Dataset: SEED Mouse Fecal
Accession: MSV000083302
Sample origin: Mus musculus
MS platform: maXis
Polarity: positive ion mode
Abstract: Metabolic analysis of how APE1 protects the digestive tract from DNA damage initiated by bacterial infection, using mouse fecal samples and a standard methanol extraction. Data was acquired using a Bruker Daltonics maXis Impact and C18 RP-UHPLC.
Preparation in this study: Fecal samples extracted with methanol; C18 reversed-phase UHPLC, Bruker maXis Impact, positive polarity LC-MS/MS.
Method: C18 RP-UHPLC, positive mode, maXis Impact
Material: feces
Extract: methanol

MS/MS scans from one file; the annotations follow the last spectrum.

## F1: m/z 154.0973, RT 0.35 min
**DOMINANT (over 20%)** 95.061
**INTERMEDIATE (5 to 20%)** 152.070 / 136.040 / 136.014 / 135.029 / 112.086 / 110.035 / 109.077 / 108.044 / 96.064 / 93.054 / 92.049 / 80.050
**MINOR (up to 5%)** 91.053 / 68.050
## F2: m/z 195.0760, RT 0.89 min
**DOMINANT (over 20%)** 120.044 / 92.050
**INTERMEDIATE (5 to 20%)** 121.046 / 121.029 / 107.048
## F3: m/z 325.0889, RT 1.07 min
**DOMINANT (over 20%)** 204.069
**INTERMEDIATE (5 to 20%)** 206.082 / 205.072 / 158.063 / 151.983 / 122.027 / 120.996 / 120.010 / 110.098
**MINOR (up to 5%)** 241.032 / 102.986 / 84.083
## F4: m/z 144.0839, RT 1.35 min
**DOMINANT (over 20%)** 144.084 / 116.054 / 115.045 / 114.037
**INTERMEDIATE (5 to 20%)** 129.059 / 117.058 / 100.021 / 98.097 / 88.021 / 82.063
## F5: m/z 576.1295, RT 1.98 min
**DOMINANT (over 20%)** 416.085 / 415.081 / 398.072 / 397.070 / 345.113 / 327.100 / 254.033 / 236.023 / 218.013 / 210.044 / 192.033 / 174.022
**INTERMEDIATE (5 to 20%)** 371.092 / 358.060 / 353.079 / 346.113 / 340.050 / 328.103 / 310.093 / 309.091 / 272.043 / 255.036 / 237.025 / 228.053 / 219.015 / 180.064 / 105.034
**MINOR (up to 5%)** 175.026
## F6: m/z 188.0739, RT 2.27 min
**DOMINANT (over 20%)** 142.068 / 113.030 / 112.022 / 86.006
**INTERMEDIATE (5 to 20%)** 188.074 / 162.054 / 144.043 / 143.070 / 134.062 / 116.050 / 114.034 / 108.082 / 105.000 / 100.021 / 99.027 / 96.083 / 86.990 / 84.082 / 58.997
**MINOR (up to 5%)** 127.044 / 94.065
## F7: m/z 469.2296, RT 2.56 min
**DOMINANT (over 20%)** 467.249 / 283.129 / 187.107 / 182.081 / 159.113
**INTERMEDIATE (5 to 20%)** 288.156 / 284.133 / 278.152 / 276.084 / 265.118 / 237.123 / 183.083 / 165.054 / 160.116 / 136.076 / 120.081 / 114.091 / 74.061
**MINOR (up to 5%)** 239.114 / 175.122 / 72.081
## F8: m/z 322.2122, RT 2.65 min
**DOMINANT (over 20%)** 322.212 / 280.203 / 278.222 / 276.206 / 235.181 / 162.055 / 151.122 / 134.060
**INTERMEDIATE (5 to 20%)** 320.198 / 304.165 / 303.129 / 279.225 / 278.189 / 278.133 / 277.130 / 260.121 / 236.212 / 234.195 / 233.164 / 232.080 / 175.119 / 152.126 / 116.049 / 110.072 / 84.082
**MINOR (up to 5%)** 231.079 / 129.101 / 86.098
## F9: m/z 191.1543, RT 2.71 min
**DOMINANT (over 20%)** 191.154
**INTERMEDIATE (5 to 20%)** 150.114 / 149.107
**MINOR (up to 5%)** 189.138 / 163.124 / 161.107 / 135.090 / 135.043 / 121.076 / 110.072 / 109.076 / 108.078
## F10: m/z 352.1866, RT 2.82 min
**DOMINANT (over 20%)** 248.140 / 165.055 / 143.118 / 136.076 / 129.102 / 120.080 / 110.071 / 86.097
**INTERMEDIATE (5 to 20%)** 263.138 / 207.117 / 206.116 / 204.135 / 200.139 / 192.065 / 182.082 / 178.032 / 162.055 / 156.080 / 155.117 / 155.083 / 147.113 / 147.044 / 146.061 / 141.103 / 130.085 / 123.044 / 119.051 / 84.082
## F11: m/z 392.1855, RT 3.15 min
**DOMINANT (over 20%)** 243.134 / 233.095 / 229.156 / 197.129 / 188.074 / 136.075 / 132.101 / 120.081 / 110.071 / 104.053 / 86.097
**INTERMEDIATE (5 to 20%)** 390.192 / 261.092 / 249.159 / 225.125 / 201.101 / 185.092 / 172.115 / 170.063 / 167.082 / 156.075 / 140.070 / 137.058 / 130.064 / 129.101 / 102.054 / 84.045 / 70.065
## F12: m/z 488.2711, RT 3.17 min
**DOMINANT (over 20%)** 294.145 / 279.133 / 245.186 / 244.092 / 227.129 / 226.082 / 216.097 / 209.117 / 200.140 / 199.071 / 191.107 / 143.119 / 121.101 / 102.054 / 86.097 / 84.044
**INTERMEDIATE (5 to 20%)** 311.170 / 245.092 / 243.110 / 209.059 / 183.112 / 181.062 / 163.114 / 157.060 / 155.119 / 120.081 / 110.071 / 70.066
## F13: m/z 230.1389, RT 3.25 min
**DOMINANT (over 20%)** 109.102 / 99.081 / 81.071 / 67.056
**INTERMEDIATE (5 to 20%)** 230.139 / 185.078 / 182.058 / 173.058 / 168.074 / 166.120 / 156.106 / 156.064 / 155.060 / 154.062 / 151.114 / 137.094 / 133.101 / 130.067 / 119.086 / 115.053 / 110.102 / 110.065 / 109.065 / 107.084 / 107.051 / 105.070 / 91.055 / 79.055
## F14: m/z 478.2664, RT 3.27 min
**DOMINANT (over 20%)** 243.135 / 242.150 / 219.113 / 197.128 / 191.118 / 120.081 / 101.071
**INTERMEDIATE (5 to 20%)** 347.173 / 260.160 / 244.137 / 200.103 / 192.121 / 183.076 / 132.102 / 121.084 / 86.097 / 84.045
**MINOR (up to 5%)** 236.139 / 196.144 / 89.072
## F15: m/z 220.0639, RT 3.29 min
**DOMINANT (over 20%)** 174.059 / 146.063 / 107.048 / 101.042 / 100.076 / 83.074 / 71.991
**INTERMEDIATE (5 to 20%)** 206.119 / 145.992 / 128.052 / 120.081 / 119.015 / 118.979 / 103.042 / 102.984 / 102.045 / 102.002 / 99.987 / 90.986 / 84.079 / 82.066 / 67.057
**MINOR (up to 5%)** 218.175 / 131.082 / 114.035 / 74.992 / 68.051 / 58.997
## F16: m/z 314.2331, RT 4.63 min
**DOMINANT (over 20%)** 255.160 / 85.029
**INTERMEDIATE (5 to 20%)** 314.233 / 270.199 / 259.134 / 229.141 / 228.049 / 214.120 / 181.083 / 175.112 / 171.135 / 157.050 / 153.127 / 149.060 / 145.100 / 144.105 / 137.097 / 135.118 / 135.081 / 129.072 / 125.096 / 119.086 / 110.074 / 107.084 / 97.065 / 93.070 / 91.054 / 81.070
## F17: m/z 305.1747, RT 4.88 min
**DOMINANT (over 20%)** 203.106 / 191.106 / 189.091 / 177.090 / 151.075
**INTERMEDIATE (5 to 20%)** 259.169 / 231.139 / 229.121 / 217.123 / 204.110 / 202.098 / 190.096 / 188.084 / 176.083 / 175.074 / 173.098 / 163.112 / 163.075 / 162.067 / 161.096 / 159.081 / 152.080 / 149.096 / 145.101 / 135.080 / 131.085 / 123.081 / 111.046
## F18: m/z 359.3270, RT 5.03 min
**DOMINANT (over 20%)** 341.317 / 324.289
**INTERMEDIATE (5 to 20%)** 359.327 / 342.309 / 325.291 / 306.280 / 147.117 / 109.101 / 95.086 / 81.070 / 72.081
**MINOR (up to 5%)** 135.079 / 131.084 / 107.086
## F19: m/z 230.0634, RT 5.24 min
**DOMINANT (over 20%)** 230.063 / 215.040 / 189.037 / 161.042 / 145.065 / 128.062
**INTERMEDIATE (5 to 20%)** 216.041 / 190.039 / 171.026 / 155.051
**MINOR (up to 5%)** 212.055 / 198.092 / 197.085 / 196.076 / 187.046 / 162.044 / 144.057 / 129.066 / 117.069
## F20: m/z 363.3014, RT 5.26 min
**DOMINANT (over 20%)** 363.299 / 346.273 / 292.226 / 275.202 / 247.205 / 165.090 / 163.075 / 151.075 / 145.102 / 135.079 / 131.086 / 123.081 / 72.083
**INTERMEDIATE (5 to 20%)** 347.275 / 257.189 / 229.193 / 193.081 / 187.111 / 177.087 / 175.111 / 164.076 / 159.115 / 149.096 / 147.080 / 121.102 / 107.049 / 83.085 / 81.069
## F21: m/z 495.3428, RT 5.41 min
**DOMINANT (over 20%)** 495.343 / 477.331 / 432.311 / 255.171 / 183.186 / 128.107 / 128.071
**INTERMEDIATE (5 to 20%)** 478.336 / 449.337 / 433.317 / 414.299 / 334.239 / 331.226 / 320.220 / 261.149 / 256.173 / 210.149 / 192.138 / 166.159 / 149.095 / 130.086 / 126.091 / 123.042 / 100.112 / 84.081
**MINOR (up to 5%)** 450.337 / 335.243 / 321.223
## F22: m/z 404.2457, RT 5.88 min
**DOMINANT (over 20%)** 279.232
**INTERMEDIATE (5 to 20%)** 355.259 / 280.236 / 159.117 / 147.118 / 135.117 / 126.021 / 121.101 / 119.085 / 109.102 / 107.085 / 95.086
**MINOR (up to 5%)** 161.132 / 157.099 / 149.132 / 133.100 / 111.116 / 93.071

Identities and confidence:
F1 (154.0973): Likely formula C7H11N3O ([M+H]+, ion C7H12N3O+).
Fragment ions: 68.050 C4H6N+ loss of C3H6N2O; 80.050 C5H6N+ loss of C2H6N2O; 92.049 C6H6N+ loss of CH6N2O; 95.061 C5H7N2+ loss of C2H5NO; 108.044 C6H6NO+ loss of CH6N2; 109.077 C6H9N2+ loss of CH3NO; 110.035 C4H4N3O+ loss of C3H8; 112.086 C5H10N3+ loss of C2H2O
Ranked candidates for C7H11N3O [M+H]+: N-Acetylhistamine, CC(=O)NCCc1c[nH]cn1: 0.28; other: 0.72
F2 (195.0760): Neutral formula C9H10N2O3 ([M+H]+); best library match 4-Aminohippuric acid, SMILES Nc1ccc(C(=O)NCC(=O)O)cc1.
Fragment ions: 92.050 C6H6N+ (*c1ccc(N)cc1); 120.044 C7H6NO+ (*C(=O)c1ccc(N)cc1)
F3 (325.0889): Likely formula C11H20N2O5S2 ([M+H]+, ion C11H21N2O5S2+).
Fragment ions: 102.986 C3H3O2S+; 120.996 C3H5O3S+; 122.027 C3H8NO2S+; 151.983 C3H6NO2S2+; 158.063 C7H12NOS+; 204.069 C8H14NO3S+; 206.082 C11H12NO3+; 241.032 C6H13N2O4S2+ loss of C5H8O
Ranked candidates for C11H20N2O5S2 [M+H]+: CCCCC(=O)NC(CSSCC(N)C(=O)O)C(=O)O (in silico): 0.22; other: 0.78
F4 (144.0839): Ion formula probably C7H14NS+. Confidence 0.70.
Fragment ions: 88.021 C3H6NS+ loss of C4H8; 98.097 C6H12N+ loss of CH2S; 100.021 C4H6NS+ loss of C3H8; 114.037 C5H8NS+ loss of C2H6; 116.054 C5H10NS+ loss of C2H4; 144.084 C7H14NS+ (precursor)
Ranked candidates: 3-ethyl-4,5-dimethyl-2H-1,3-thiazole, CCN1CSC(C)=C1C as [M+H]+: 0.34; 2-sec-Butyl-4,5-dihydrothiazole, CCC(C)C1=NCCS1 as [M+H]+: 0.12; 3,3-diethyl-2H-1,3-thiazol-3-ium, CC[N+]1(CC)C=CSC1 as [M]+: 0.03; other: 0.51
F5 (576.1295): No confident match or formula.
F6 (188.0739): Likely formula C8H13NO2S ([M+H]+, ion C8H14NO2S+). Class: Carboxylic acids and derivatives. Confidence 0.84.
Fragment ions: 84.082 C5H10N+; 86.006 C3H4NS+; 86.990 C3H3OS+; 94.065 C6H8N+ loss of C2H6O2S; 99.027 C5H7S+ loss of C3H7NO2; 100.021 C4H6NS+ loss of C4H8O2; 105.000 C3H5O2S+ loss of C5H9N; 112.022 C5H6NS+ loss of C3H8O2; 116.050 C8H6N+ loss of H8O2S; 134.062 C5H12NOS+ loss of C3H2O; 142.068 C7H12NS+ loss of CH2O2; 188.074 C8H14NO2S+ (precursor)
Ranked candidates for C8H13NO2S [M+H]+: 2-butan-2-yl-4,5-dihydro-1,3-thiazole-4-carboxylic acid, CCC(C)C1=NC(C(=O)O)CS1: 0.45; CCCCC1=NC(C(=O)O)CS1 (in silico): 0.05; CCC1(C)C=NC(C(=O)O)CS1 (in silico): 0.03; other: 0.47
F7 (469.2296): Likely formula C21H32N4O8 ([M+H]+, ion C21H33N4O8+). Class: Polypeptides. Confidence 0.99.
Fragment ions: 72.081 C4H10N+; 74.061 C3H8NO+; 114.091 C6H12NO+; 120.081 C8H10N+; 136.076 C8H10NO+; 159.113 C7H15N2O2+; 165.054 C9H9O3+; 175.122 C11H15N2+; 182.081 C9H12NO3+; 187.107 C8H15N2O3+; 237.123 C12H17N2O3+; 265.118 C13H17N2O4+; 278.152 C19H20NO+; 283.129 C13H19N2O5+; 288.156 C12H22N3O5+
Ranked candidates for C21H32N4O8 [M+H]+: CC(C)C(NC(=O)C(N)CO)C(=O)NC(C(=O)NC(Cc1ccc(O)cc1)C(=O)O)C(C)O (in silico): 0.19; other: 0.81
F8 (322.2122): Ion formula C17H28N3O3+; adduct and structure open.
Fragment ions: 84.082 C5H10N+; 110.072 C5H8N3+; 116.049 C8H6N+; 129.101 C6H13N2O+; 134.060 C8H8NO+; 151.122 C9H15N2+; 162.055 C9H8NO2+; 233.164 C14H21N2O+ loss of C3H7NO2; 234.195 C14H24N3+ loss of C3H4O3; 235.181 C14H23N2O+ loss of C3H5NO2; 236.212 C14H26N3+ loss of C3H2O3; 276.206 C16H26N3O+ loss of CH2O2; 278.222 C16H28N3O+ loss of CO2; 280.203 C15H26N3O2+ loss of C2H2O; 322.212 C17H28N3O3+ (precursor)
F9 (191.1543): Likely formula C12H18N2 ([M+H]+, ion C12H19N2+). Confidence 0.71.
Fragment ions: 109.076 C6H9N2+ loss of C6H10; 121.076 C7H9N2+ loss of C5H10; 135.090 C8H11N2+ loss of C4H8; 149.107 C9H13N2+ loss of C3H6; 150.114 C9H14N2+•; 161.107 C10H13N2+ loss of C2H6; 163.124 C10H15N2+ loss of C2H4; 191.154 C12H19N2+ (precursor)
F10 (352.1866): Likely formula C17H25N3O5 ([M+H]+, ion C17H26N3O5+). Confidence 0.96.
Fragment ions: 84.082 C5H10N+; 86.097 C5H12N+; 110.071 C5H8N3+; 120.080 C8H10N+; 123.044 C7H7O2+; 129.102 C6H13N2O+; 130.085 C6H12NO2+; 136.076 C8H10NO+; 141.103 C7H13N2O+; 143.118 C7H15N2O+; 147.044 C9H7O2+; 147.113 C6H15N2O2+; 155.117 C8H15N2O+; 156.080 C11H10N+; 162.055 C9H8NO2+; 165.055 C9H9O3+; 182.082 C9H12NO3+; 192.065 C10H10NO3+; 200.139 C9H18N3O2+; 206.116 C12H16NO2+; 207.117 C16H15+; 248.140 C13H18N3O2+; 263.138 C14H19N2O3+ loss of C3H7NO2
Ranked candidates for C17H25N3O5 [M+H]+: Gly-Leu-Tyr, CC(C)CC(NC(=O)CN)C(=O)NC(Cc1ccc(O)cc1)C(=O)O: 0.08; Leu-Gly-Tyr, CC(C)CC(N)C(=O)NCC(=O)NC(Cc1ccc(O)cc1)C(=O)O: 0.05; other: 0.87
F11 (392.1855): Likely formula C16H29N3O6S ([M+H]+, ion C16H30N3O6S+). Confidence 0.94.
Fragment ions: 70.065 C4H8N+; 84.045 C4H6NO+; 86.097 C5H12N+; 102.054 C4H8NO2+; 104.053 C4H10NS+; 110.071 C5H8N3+; 120.081 C8H10N+; 130.064 C9H8N+; 132.101 C6H14NO2+; 136.075 C8H10NO+; 137.058 C6H7N3O+•; 140.070 C7H10NO2+; 167.082 C8H11N2O2+; 170.063 C8H12NOS+; 172.115 C9H18NS+; 185.092 C8H13N2O3+; 188.074 C8H14NO2S+; 197.129 C10H17N2O2+; 201.101 C12H13N2O+; 225.125 C8H21N2O3S+; 229.156 C11H21N2O3+; 233.095 C9H17N2O3S+; 243.134 C11H19N2O4+; 249.159 C14H21N2O2+
Ranked candidates for C16H29N3O6S [M+H]+: Met-Glu-Leu, CSCCC(N)C(=O)NC(CCC(=O)O)C(=O)NC(CC(C)C)C(=O)O: 0.08; Met-Glu-Ile, CCC(C)C(NC(=O)C(CCC(=O)O)NC(=O)C(N)CCSC)C(=O)O: 0.06; other: 0.86
F12 (488.2711): Likely formula C21H37N5O8 ([M+H]+, ion C21H38N5O8+). Confidence 0.94.
Fragment ions: 70.066 C4H8N+; 84.044 C4H6NO+; 86.097 C5H12N+; 102.054 C4H8NO2+; 110.071 C5H8N3+; 120.081 C8H10N+; 121.101 C9H13+; 143.119 C7H15N2O+; 155.119 C8H15N2O+; 157.060 C6H9N2O3+; 181.062 C8H9N2O3+; 183.112 C9H15N2O2+; 191.107 C12H15O2+; 199.071 C8H11N2O4+; 200.140 C9H18N3O2+; 209.059 C14H9O2+; 209.117 C12H17O3+; 216.097 C8H14N3O4+; 226.082 C9H12N3O4+; 244.092 C9H14N3O5+; 245.092 C13H13N2O3+; 245.186 C12H25N2O3+; 279.133 C14H19N2O4+; 294.145 C14H20N3O4+
Ranked candidates for C21H37N5O8 [M+H]+: CC(C)CC(NC(=O)C(CC(C)C)NC(=O)C(CC(N)=O)NC(=O)C(N)CCC(=O)O)C(=O)O (in silico): 0.06; CCC(C)C(NC(=O)C(CC(N)=O)NC(=O)C(N)CCC(=O)O)C(=O)NC(CC(C)C)C(=O)O (in silico): 0.05; CCC(C)C(NC(=O)C(CC(C)C)NC(=O)C(CC(N)=O)NC(=O)C(N)CCC(=O)O)C(=O)O (in silico): 0.03; other: 0.86
F13 (230.1389): Ion formula C11H20NO4+; adduct and structure open. Confidence 0.97.
Fragment ions: 81.071 C6H9+; 91.055 C7H7+; 99.081 C6H11O+; 105.070 C8H9+; 109.065 C7H9O+; 109.102 C8H13+; 115.053 C9H7+; 119.086 C9H11+; 133.101 C10H13+ loss of CH7NO4; 230.139 C11H20NO4+ (precursor)
F14 (478.2664): Likely formula C23H35N5O6 ([M+H]+, ion C23H36N5O6+). Confidence 0.91.
Fragment ions: 84.045 C4H6NO+; 86.097 C5H12N+; 89.072 C3H9N2O+; 101.071 C4H9N2O+; 120.081 C8H10N+; 132.102 C6H14NO2+; 183.076 C8H11N2O3+; 191.118 C11H15N2O+; 196.144 C10H18N3O+; 197.128 C10H17N2O2+; 200.103 C8H14N3O3+; 219.113 C12H15N2O2+; 236.139 C12H18N3O2+; 242.150 C11H20N3O3+; 243.135 C11H19N2O4+; 260.160 C11H22N3O4+
Ranked candidates for C23H35N5O6 [M+H]+: CC(C)CC(NC(=O)C(CCC(N)=O)NC(=O)C(C)NC(=O)C(N)Cc1ccccc1)C(=O)O (in silico): 0.13; other: 0.87
F15 (220.0639): Likely formula C8H13NO4S ([M+H]+, ion C8H14NO4S+).
Fragment ions: 71.991 C2H2NS+; 82.066 C5H8N+; 90.986 C2H3O2S+; 100.076 C5H10NO+; 101.042 C5H9S+; 102.002 C3H4NOS+; 102.984 C3H3O2S+; 103.042 C7H5N+•; 107.048 C7H7O+; 118.979 C3H3O3S+; 119.015 C4H7O2S+; 120.081 C8H10N+ loss of H4O4S; 128.052 C6H10NS+ loss of C2H4O4; 146.063 C6H12NOS+ loss of C2H2O3; 174.059 C7H12NO2S+ loss of CH2O2
F16 (314.2331): Ion formula C17H32NO4+; adduct and structure open.
Fragment ions: 81.070 C6H9+; 85.029 C4H5O2+; 91.054 C7H7+; 93.070 C7H9+; 97.065 C6H9O+; 107.084 C8H11+; 119.086 C9H11+; 125.096 C8H13O+; 135.081 C9H11O+; 135.118 C10H15+; 137.097 C9H13O+; 145.100 C11H13+; 149.060 C9H9O2+; 153.127 C10H17O+; 157.050 C7H9O4+; 229.141 C12H21O4+ loss of C5H11N; 255.160 C14H23O4+ loss of C3H9N; 314.233 C17H32NO4+ (precursor)
F17 (305.1747): Ion formula C18H25O4+; adduct and structure open. Confidence 0.97.
Fragment ions: 123.081 C8H11O+; 131.085 C10H11+; 135.080 C9H11O+; 145.101 C11H13+; 149.096 C10H13O+; 151.075 C9H11O2+; 159.081 C11H11O+; 161.096 C11H13O+; 163.075 C10H11O2+; 163.112 C11H15O+; 175.074 C11H11O2+; 176.083 C11H12O2+•; 177.090 C11H13O2+; 189.091 C12H13O2+; 191.106 C12H15O2+; 203.106 C13H15O2+; 217.123 C14H17O2+ loss of C4H8O2; 229.121 C15H17O2+ loss of C3H8O2; 231.139 C15H19O2+ loss of C3H6O2; 259.169 C17H23O2+ loss of CH2O2
F18 (359.3270): Likely formula C20H42N2O3 ([M+H]+, ion C20H43N2O3+). Confidence 0.93.
Fragment ions: 72.081 C4H10N+; 81.070 C6H9+; 95.086 C7H11+; 107.086 C8H11+; 109.101 C8H13+; 135.079 C9H11O+; 147.117 C11H15+; 306.280 C20H36NO+ loss of 2 H2O + NH3; 324.289 C20H38NO2+ loss of H2O + NH3; 341.317 C20H41N2O2+ loss of H2O; 359.327 C20H43N2O3+ (precursor)
Ranked candidates for C20H42N2O3 [M+H]+: NCCCCNC(=O)CCCCCCCCC(O)CCCCCCO (in silico): 0.09; NCCCCNC(=O)CCCCCCCC(O)CCCCCCCO (in silico): 0.07; other: 0.84
F19 (230.0634): Ion formula C13H12NOS+; adduct and structure open. Confidence 0.97.
Fragment ions: 117.069 C9H9+; 128.062 C10H8+•; 145.065 C10H9O+ loss of C3H3NS; 161.042 C10H9S+ loss of C3H3NO; 171.026 C11H7S+ loss of C2H5NO; 189.037 C11H9OS+ loss of C2H3N; 196.076 C13H10NO+ loss of H2S; 198.092 C13H12NO+ loss of S; 215.040 C12H9NOS+•; 230.063 C13H12NOS+ (precursor)
F20 (363.3014): Ion formula C22H39N2O2+; adduct and structure open.
Fragment ions: 81.069 C6H9+; 83.085 C6H11+; 107.049 C7H7O+; 121.102 C9H13+; 123.081 C8H11O+; 131.086 C10H11+; 135.079 C9H11O+; 145.102 C11H13+; 147.080 C10H11O+; 149.096 C10H13O+; 151.075 C9H11O2+; 163.075 C10H11O2+; 165.090 C10H13O2+; 175.111 C12H15O+; 187.111 C13H15O+; 247.205 C17H27O+; 275.202 C18H27O2+ loss of C4H12N2; 292.226 C18H30NO2+ loss of C4H9N; 346.273 C22H36NO2+ loss of NH3; 363.299 C22H39N2O2+ (precursor)
F21 (495.3428): Ion formula probably C27H47N2O6+.
Fragment ions: 84.081 C5H10N+; 100.112 C6H14N+; 126.091 C7H12NO+; 128.071 C6H10NO2+; 128.107 C7H14NO+; 130.086 C6H12NO2+; 166.159 C11H20N+; 183.186 C11H23N2+; 192.138 C12H18NO+; 210.149 C12H20NO2+; 255.171 C13H23N2O3+; 261.149 C16H21O3+; 320.220 C19H30NO3+; 331.226 C21H31O3+; 334.239 C20H32NO3+; 414.299 C26H40NO3+ loss of CH7NO3; 432.311 C26H42NO4+ loss of CH5NO2; 449.337 C26H45N2O4+ loss of CH2O2; 477.331 C27H45N2O5+ loss of H2O
F22 (404.2457): Ion formula C20H38NO5S+; adduct and structure open. Confidence 0.92.
Fragment ions: 93.071 C7H9+; 95.086 C7H11+; 107.085 C8H11+; 111.116 C8H15+; 119.085 C9H11+; 121.101 C9H13+; 126.021 C2H8NO3S+; 133.100 C10H13+; 135.117 C10H15+; 149.132 C11H17+; 159.117 C12H15+; 161.132 C12H17+; 279.232 C18H31O2+
